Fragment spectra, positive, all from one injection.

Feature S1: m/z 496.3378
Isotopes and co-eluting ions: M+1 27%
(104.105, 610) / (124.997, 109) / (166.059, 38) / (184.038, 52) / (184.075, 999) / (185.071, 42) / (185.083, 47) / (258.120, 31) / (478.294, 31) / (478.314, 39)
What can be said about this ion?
Ion formula C24H51NO7P+; adduct and structure open. Likely class: Glycerophospholipids. (p = 0.99). Elutes at 1.9 min. CE 20.
Assigned peaks: 184.075 C12H10NO+

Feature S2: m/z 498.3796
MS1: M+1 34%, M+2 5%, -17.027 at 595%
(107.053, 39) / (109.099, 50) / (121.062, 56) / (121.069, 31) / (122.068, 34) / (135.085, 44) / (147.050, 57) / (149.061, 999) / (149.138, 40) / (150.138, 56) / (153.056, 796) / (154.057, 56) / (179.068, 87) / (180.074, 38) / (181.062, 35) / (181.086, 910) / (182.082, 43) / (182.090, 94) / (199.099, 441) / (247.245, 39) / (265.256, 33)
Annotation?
Ion formula C28H52NO6+; adduct and structure open. Likely class: Fatty Acyls. (p = 0.98). Elutes at 2.7 min. CE 20.
Assigned peaks: 149.061 C9H9O2+; 181.086 C10H13O3+; 182.082 C9H12NO3+

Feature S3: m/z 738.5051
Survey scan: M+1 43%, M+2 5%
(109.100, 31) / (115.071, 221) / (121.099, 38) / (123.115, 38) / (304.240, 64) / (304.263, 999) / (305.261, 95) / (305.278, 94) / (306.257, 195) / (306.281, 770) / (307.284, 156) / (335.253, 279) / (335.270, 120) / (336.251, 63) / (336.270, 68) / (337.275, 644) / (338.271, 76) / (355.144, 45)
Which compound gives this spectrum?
Ion formula C41H73NO8P+; adduct and structure open. Likely class: Glycerophospholipids. (p = 0.97). Elutes at 3.3 min. CE 20.
Assigned peaks: 304.263 C20H34NO+; 306.281 C20H36NO+; 335.270 C18H40O3P+; 336.270 C24H34N+; 337.275 C21H37O3+; 338.271 C20H36NO3+; 355.144 C21H24O3P+

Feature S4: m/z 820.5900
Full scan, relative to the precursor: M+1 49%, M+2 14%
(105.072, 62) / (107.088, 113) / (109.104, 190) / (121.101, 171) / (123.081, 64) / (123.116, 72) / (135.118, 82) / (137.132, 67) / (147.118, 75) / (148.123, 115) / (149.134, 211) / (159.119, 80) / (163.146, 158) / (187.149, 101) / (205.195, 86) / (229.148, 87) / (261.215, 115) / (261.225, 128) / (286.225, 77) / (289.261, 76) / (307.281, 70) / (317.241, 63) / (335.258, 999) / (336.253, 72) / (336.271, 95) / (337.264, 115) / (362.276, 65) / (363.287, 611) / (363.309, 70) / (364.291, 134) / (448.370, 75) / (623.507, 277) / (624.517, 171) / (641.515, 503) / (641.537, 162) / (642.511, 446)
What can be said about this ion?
Formula only (level 4): ion C47H82NO10+; adduct uncertain. Elutes at 4.1 min. CE 20.
Assigned peaks: 121.101 C9H13+; 123.081 C8H11O+; 123.116 C9H15+; 135.118 C10H15+; 137.132 C10H17+; 147.118 C11H15+; 149.134 C11H17+; 187.149 C14H19+; 205.195 C15H25+; 335.258 C21H35O3+; 336.253 C20H34NO3+; 336.271 C24H34N+; 363.287 C23H39O3+; 363.309 C20H43O5+; 641.515 C41H69O5+; 641.537 C38H73O7+; 642.511 C40H68NO5+

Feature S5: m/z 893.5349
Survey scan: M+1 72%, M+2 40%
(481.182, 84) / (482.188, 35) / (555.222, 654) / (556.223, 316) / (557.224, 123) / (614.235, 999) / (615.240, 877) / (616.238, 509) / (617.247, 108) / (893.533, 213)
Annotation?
Not annotated. Elutes at 5.6 min. CE 20.

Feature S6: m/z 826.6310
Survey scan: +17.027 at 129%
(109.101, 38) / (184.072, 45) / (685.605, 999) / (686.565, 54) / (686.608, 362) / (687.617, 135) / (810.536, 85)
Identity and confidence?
C47H89NO8P+; most likely C47H88NO8P as [M+H]+. No structure assigned. Likely class: Glycerophospholipids. (p = 0.98). Elutes at 5.8 min. CE 20.
Assigned peaks: 184.072 C5H15NO4P+

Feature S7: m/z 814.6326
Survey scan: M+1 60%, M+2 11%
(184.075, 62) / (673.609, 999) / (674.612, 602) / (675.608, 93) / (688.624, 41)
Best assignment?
Ion formula C46H89NO8P+; adduct and structure open. (p = 0.98). Elutes at 5.8 min. CE 20.
Assigned peaks: 673.609 C44H81O4+; 674.612 C43H80NO4+; 688.624 C44H82NO4+

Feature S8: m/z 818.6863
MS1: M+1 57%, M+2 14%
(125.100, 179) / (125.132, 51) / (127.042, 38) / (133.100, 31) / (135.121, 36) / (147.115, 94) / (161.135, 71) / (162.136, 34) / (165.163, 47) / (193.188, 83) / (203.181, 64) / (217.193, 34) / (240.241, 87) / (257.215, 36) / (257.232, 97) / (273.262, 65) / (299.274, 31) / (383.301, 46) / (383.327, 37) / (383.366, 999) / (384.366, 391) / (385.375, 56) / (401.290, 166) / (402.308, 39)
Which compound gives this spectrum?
Ion formula C50H92NO7+; adduct and structure open. Likely class: Steroids and steroid derivatives. (p = 0.98). Elutes at 6.0 min. CE 20.
Assigned peaks: 125.132 C9H17+; 165.163 C12H21+; 203.181 C15H23+; 383.366 C28H47+; 384.366 C27H46N+; 401.290 C22H41O6+

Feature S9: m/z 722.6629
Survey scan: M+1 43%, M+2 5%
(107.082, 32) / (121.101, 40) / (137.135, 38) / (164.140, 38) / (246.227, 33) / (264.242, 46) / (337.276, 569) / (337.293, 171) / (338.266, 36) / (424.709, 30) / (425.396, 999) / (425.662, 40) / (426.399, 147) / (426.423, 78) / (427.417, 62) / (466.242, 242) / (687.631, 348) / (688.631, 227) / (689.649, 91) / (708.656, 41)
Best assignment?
Ion formula C45H88NO5+; adduct and structure open. Likely class: Glycerolipids. (p = 0.97). Elutes at 7.0 min. CE 20.
Assigned peaks: 425.396 C27H53O3+; 427.417 C27H55O3+; 687.631 C45H83O4+ loss of H2O + NH3; 708.656 C44H86NO5+ loss of CH2

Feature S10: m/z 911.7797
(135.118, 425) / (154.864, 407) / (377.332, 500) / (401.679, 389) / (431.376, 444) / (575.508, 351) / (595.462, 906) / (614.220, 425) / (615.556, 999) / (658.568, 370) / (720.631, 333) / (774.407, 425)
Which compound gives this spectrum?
Ion formula C57H103N2O6+; adduct and structure open. Another ion of the same compound would help confirm this. (p = 0.97). Elutes at 7.9 min. CE 20.
Assigned peaks: 615.556 C37H75O6+; 720.631 C48H82NO3+

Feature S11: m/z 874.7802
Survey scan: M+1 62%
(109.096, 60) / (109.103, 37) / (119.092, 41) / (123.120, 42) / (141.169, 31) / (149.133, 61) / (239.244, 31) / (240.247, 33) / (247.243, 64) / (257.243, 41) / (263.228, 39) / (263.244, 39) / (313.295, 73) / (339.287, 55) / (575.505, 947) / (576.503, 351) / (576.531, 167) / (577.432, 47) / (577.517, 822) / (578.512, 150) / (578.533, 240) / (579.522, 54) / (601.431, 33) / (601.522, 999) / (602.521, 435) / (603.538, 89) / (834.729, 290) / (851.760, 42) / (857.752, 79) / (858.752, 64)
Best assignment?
Ion formula C55H104NO6+; adduct and structure open. Likely class: Glycerolipids. (p = 0.99). Elutes at 8.5 min. CE 20.
Assigned peaks: 149.133 C11H17+; 247.243 C18H31+; 339.287 C21H39O3+; 575.505 C37H67O4+; 576.503 C36H66NO4+; 576.531 C37H70NO3+; 577.517 C37H69O4+; 578.512 C36H68NO4+; 601.522 C39H69O4+; 603.538 C39H71O4+; 857.752 C55H101O6+ loss of NH3; 858.752 C54H100NO6+ loss of CH4

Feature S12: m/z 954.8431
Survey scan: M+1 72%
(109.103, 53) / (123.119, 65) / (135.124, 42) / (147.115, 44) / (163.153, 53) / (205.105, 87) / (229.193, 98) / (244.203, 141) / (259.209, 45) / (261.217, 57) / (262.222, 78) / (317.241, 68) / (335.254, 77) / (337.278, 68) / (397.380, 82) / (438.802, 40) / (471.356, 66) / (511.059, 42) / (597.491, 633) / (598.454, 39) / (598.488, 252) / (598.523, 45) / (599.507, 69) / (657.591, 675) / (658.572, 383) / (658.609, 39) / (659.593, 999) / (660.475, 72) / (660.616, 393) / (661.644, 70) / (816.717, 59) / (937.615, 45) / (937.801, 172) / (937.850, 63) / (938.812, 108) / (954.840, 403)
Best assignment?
Ion formula C61H112NO6+; adduct and structure open. Likely class: Glycerolipids. (p = 0.95). Elutes at 9.3 min. CE 20.
Assigned peaks: 147.115 C11H15+; 397.380 C29H49+; 597.491 C39H65O4+; 598.488 C38H64NO4+; 598.523 C39H68NO3+; 599.507 C39H67O4+; 658.572 C42H76NO4+; 659.593 C43H79O4+; 660.616 C39H82NO6+; 661.644 C44H85O3+; 938.812 C60H108NO6+ loss of CH4; 954.840 C61H112NO6+ precursor

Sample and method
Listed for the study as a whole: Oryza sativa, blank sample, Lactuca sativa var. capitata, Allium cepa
Mass spectrometer: Waters Xevo G2 Q-Tof
Sample metadata: tissue: leaf, stem; organism: Helianthus annuus; growth med: soil (promix and vermiculite); cultivar: Big smile
Study: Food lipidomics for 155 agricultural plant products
